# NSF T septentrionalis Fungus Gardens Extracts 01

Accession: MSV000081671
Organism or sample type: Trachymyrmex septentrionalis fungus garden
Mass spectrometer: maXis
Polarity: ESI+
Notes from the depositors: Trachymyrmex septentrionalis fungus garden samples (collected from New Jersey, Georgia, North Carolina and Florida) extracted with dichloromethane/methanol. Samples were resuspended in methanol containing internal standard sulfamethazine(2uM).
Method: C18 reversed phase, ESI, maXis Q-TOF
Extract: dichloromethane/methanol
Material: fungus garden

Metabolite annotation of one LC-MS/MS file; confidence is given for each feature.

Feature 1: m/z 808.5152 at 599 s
184.0735 (17), 236.0273 (100), 293.1049 (26, C18H15NO3+•), 311.1115 (27, C15H19O7+), 367.1739 (22, C19H27O7+), 573.4874 (20, C37H65O4+), 595.4650 (38), 596.4794 (18), 623.5006 (58), 624.5047 (17), 747.5057 (49), 748.4977 (38), 805.5040 (40), 806.5479 (44)
Result: phosphatidylserine; PS 38:6; C44H74NO10P; [M+H]+.

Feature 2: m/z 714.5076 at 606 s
221.0808 (8, C12H13O4+), 237.2161 (8), 249.0767 (16, C13H13O5+), 265.0708 (12), 267.0841 (28), 294.1315 (12), 350.1945 (10, C19H28NO5+), 368.2054 (10), 424.2703 (17), 480.3308 (10), 573.4871 (100, C37H65O4+ loss of C2H8NO4P), 574.4890 (35), 575.5009 (21, C37H67O4+ loss of C2H6NO4P), 576.5088 (10)
Result: Lipid: PE 34:3 (C39H72NO8P, [M+H]+). Only the total of carbons and double bonds is known.

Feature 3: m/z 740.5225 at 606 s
245.2301 (5), 263.2371 (10, C18H31O+), 306.2770 (8), 337.2748 (9, C21H37O3+), 599.5035 (100, C39H67O4+ loss of C2H8NO4P), 600.5063 (43), 601.5097 (13)
Result: PE 36:4, C41H74NO8P, [M+H]+; phosphatidylethanolamine by its class-specific fragments.

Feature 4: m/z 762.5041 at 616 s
184.0739 (100), 185.0772 (14), 599.5008 (31), 600.5076 (12), 621.4869 (56), 622.4863 (31), 719.4609 (19, C39H69NaO8P+ loss of C2H5N), 720.4692 (11, C39H70NaO8P+•), 721.4675 (5), 762.5054 (11, precursor)
Result: Composition C41H74NNaO8P+; not identified further. Likely class: Glycerophospholipids.

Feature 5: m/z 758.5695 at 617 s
184.0730 (100, C5H15NO4P+), 185.0755 (4), 259.2437 (4), 276.2683 (21, C19H34N+), 277.2734 (4), 300.2884 (5, C18H38NO2+), 558.5229 (5, C37H68NO2+), 599.5054 (6, C39H67O4+ loss of C3H14NO4P), 621.4840 (13, C34H70O7P+ loss of C8H11NO), 719.4603 (6)
Result: Level 3: PC 34:2 | C42H80NO8P | [M+H]+.

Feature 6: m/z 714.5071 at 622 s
173.1379 (7), 239.2377 (11, C16H31O+), 261.2292 (7), 311.2610 (9), 433.3066 (100, C23H46O5P+), 434.3206 (26), 435.3168 (7), 497.2773 (8), 573.4850 (68, C37H65O4+ loss of C2H8NO4P), 574.4972 (54, C33H69NO4P+ loss of C6H4O4), 575.4961 (38), 576.5060 (23), 599.5134 (11, C36H72O4P+ loss of C3HNO4), 695.5330 (7)
Result: [M+H]+ of PE 34:3, C39H72NO8P (rule-based lipid annotation).

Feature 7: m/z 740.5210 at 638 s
263.2377 (8, C18H31O+), 306.2844 (6), 337.2718 (7, C21H37O3+), 599.5046 (100, C39H67O4+ loss of C2H8NO4P), 600.5053 (50), 601.5123 (11)
Result: phosphatidylethanolamine; PE 36:4; C41H74NO8P; [M+H]+. Sum composition; the individual chains are not resolved.

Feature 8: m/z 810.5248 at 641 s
218.0178 (4, C5H10NNaO5P+), 236.0293 (100, C5H12NNaO6P+), 237.0303 (9), 575.5049 (14, C37H67O4+), 597.4839 (21), 598.4871 (9), 695.4628 (17), 696.4526 (5), 810.5227 (5, precursor)
Result: Likely formula C42H78NO10P ([M+Na]+, ion C42H78NNaO10P+).
Ranked candidates for C42H78NO10P [M+Na]+: CCCCCC=CCC=CCCCCCCCC(=O)OC(COC(=O)CCCCCCCCCCCCCCC)COP(=O)(O)OCCNC(C)C(=O)O (0.30); none of these (0.70)

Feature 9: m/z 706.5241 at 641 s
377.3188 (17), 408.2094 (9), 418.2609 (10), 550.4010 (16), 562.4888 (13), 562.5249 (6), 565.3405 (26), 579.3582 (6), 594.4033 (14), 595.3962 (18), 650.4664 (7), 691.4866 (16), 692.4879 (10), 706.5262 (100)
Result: No annotation.

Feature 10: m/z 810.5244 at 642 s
236.0291 (100, C5H12NNaO6P+), 237.0292 (5, C9H11NaO4P+), 575.5020 (15), 576.5008 (8), 597.4864 (17), 598.4899 (9), 695.4650 (15, C39H68O8P+ loss of C3H10NNaO2), 696.4578 (5)
Result: Likely formula C42H78NO10P ([M+Na]+, ion C42H78NNaO10P+). Likely class: Glycerophospholipids.
Ranked candidates for C42H78NO10P [M+Na]+: CCCCCC=CCC=CCCCCCCCC(=O)OC(COC(=O)CCCCCCCCCCCCCCC)COP(=O)(O)OCCNC(C)C(=O)O (0.46); none of these (0.54)

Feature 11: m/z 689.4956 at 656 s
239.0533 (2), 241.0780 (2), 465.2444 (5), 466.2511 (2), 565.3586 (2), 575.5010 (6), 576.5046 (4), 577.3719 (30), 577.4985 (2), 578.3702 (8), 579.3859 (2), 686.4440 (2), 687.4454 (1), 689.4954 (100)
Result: Unknown.

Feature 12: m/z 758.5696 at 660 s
184.0746 (100, C12H10NO+), 184.1115 (5, C13H14N+), 185.0775 (6), 599.5035 (4, C39H67O4+ loss of C3H14NO4P), 621.4803 (5), 645.4426 (19), 756.5085 (8), 758.5718 (64, precursor)
Result: phosphatidylcholine; PC 34:2; C42H80NO8P; [M+H]+.

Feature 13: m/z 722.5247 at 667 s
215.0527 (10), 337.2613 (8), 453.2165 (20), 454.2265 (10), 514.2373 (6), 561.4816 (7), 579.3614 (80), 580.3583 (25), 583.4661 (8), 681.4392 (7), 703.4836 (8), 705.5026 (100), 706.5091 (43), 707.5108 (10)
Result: Not annotated.

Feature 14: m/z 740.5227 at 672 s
169.1090 (15), 263.2362 (41, C18H31O+), 264.2428 (13), 306.2292 (14), 353.1913 (14, C26H25O+), 377.1571 (19), 433.3244 (21), 575.5013 (20, C37H67O4+ loss of C4H8NO4P), 598.4833 (13, C38H64NO4+ loss of C3H11O4P), 599.5004 (100, C39H67O4+ loss of C2H8NO4P), 600.5034 (77), 601.5026 (23), 737.4473 (13), 738.5292 (28)
Result: Level 3: PE 36:4 | C41H74NO8P | [M+H]+.

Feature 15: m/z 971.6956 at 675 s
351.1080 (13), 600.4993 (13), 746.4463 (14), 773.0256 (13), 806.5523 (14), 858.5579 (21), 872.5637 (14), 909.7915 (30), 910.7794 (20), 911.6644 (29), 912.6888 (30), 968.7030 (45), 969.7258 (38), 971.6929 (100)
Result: No annotation.

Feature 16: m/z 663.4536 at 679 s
439.2032 (13, C26H32O4P+), 440.2093 (6), 495.2668 (100, C30H40O4P+ loss of C12H24), 496.2672 (29), 551.3296 (62, C34H48O4P+ loss of C8H16), 552.3347 (20), 553.3331 (6), 607.3911 (19, C38H56O4P+ loss of C4H8), 608.3922 (5)
Result: C42H63O4P, seen as [M+H]+. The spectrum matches Tris(2,4-di-tert-butylphenyl)phosphate, CC(C)(C)c1ccc(OP(=O)(Oc2ccc(C(C)(C)C)cc2C(C)(C)C)Oc2ccc(C(C)(C)C)cc2C(C)(C)C)c(C(C)(C)C)c1 (MSI level 2). No standard was run, so an isomer is possible.

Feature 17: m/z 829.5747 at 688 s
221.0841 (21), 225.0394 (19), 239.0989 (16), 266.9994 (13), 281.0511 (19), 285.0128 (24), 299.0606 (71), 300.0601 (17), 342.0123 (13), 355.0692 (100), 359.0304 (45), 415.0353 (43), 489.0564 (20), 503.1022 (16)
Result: No confident match or formula.

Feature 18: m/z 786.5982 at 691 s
184.0728 (100, C5H15NO4P+), 185.0767 (18), 435.3173 (8), 575.5027 (28, C37H67O4+), 576.5049 (11), 599.5043 (5), 601.5008 (5), 615.5023 (4), 715.5676 (4), 727.4846 (52), 728.4763 (14), 729.4913 (6), 729.6407 (6), 784.4886 (12)
Result: Level 3: PC 36:2 | C44H84NO8P | [M+H]+.

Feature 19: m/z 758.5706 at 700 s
184.0718 (100), 213.1494 (8), 308.1397 (8, C16H23NO3P+), 380.2043 (16), 492.3244 (12), 498.4702 (12), 548.3918 (9), 599.4907 (14), 604.4645 (12), 606.4698 (14), 615.4995 (15, C39H67O5+ loss of C3H14NO3P), 650.4727 (29, C34H69NO8P+ loss of C8H12), 756.4878 (9), 758.5782 (8)
Result: phosphatidylcholine; PC 34:2; C42H80NO8P; [M+H]+. Sum composition; the individual chains are not resolved.

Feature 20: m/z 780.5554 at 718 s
184.0734 (100, C5H15NO4P+), 185.0755 (13), 210.9981 (11), 575.4998 (10), 597.4818 (40), 598.4869 (14), 719.5097 (18), 720.5223 (19), 721.4728 (37), 721.6074 (11), 722.4854 (16, C41H71O8P+•), 723.4717 (10), 739.4173 (13), 780.5532 (31, precursor)
Result: [M+H]+ of PC 36:5, C44H78NO8P (rule-based lipid annotation). Sum composition; the individual chains are not resolved.

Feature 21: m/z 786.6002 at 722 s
184.0728 (100, C5H15NO4P+), 185.0729 (11), 575.5066 (18), 576.4991 (7, C36H66NO4+), 739.4262 (8), 784.4877 (13)
Result: [M+H]+ of PC 36:2, C44H84NO8P (rule-based lipid annotation).

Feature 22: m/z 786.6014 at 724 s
184.0723 (100, C5H15NO4P+), 185.0764 (6), 575.5004 (11, C37H67O4+), 576.5085 (8, C33H71NO4P+), 599.4962 (4), 739.4266 (5), 784.4921 (13)
Result: Lipid: PC 36:2 (C44H84NO8P, [M+H]+).

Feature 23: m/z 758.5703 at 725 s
184.0728 (100, C5H15NO4P+), 185.0756 (5), 575.4998 (11), 599.5006 (14, C39H67O4+ loss of C3H14NO4P), 621.4923 (26), 719.4647 (10), 758.5695 (6, precursor)
Result: phosphatidylcholine; PC 34:2; C42H80NO8P; [M+H]+.

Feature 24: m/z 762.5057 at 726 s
184.0735 (100), 185.0765 (12), 439.2241 (15, C23H36O6P+), 575.5014 (17), 576.5078 (21), 599.4998 (44, C37H68NaO4+ loss of C4H6NO4P), 600.5038 (25), 621.4844 (66, C39H66NaO4+ loss of C2H8NO4P), 622.4915 (29, C35H70NNaO4P+ loss of C6H4O4), 623.4908 (15), 625.5166 (9, C39H70NaO4+ loss of C2H4NO4P), 719.4596 (24, C39H69NaO8P+ loss of C2H5N), 720.4628 (17), 762.4985 (20, precursor)
Result: Composition C41H74NNaO8P+; not identified further. Likely class: Glycerophospholipids.

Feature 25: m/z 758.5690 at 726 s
184.0733 (100, C5H15NO4P+), 575.5068 (16, C40H65NO+•), 576.5089 (7), 599.5184 (7), 621.4838 (18, C34H70O7P+ loss of C8H11NO), 719.4613 (5)
Result: Level 3: PC 34:2 | C42H80NO8P | [M+H]+. Only the total of carbons and double bonds is known.

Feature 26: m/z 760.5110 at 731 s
184.0733 (80), 239.2390 (5), 313.2708 (9), 337.2752 (5), 350.2651 (8), 575.5024 (100, C37H67O4+ loss of C3H8NO6P), 576.5057 (41), 577.5132 (12)
Result: PS 34:2, C40H74NO10P, [M+H]+; phosphatidylserine by its class-specific fragments. Only the total of carbons and double bonds is known.

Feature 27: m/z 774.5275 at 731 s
184.0736 (26), 185.0754 (32), 253.2601 (13), 263.2347 (25), 314.8211 (12), 337.2733 (16, C21H37O3+), 350.2715 (11), 561.5137 (13), 574.4843 (13, C36H64NO4+), 575.4991 (100), 576.4981 (25, C36H66NO4+ loss of C5H11O6P), 589.5179 (57, C38H69O4+ loss of C3H8NO6P), 590.5289 (26, C34H73NO4P+ loss of C7H4O6), 690.9424 (12)
Result: [M+H]+ of PS 35:2, C41H76NO10P (rule-based lipid annotation). Sum composition; the individual chains are not resolved.

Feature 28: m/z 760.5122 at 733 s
184.0713 (64), 184.1399 (7), 185.0766 (7), 186.0768 (6), 263.2363 (10, C18H31O+), 313.2707 (11), 337.2734 (6, C21H37O3+), 350.2716 (8), 515.6639 (5), 573.4863 (6, C37H65O4+ loss of C3H10NO6P), 575.5012 (100, C37H67O4+ loss of C3H8NO6P), 576.5074 (33), 585.2499 (6), 660.2144 (6)
Result: Level 3: PS 34:2 | C40H74NO10P | [M+H]+.
